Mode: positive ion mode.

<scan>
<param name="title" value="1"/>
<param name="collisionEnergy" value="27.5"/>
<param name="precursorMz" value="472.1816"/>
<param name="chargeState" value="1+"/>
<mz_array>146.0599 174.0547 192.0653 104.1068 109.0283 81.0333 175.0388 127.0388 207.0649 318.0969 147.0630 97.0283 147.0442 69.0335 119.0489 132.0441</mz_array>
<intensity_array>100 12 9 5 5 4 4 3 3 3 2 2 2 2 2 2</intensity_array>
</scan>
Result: Fragments: 192.0653 C10H10NO3+, 174.0547 C10H8NO2+, 146.0599 C9H8NO+, 104.1068 C5H14NO+. Best ion formula, uncertain: C21H30NO11+.

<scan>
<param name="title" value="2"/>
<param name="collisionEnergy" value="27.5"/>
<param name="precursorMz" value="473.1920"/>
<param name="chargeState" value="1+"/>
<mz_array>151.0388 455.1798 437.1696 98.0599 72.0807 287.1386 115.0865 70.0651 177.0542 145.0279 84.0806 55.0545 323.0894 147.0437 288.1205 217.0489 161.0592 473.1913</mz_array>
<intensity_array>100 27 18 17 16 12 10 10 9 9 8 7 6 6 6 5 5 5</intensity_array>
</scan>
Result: The ion is C24H29N2O8+.

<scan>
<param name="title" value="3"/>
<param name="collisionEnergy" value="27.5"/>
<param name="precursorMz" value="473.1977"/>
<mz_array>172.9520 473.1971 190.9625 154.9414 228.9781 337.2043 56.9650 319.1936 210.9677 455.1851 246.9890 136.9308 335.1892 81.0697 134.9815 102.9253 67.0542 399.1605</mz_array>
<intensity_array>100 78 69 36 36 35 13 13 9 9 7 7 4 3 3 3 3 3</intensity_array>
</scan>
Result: No confident match or formula.

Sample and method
Source given for the study: Zea mays
MS platform: Q Exactive
Project: Reference metabolome of Zea mays, several tissues, redundant spectra removed
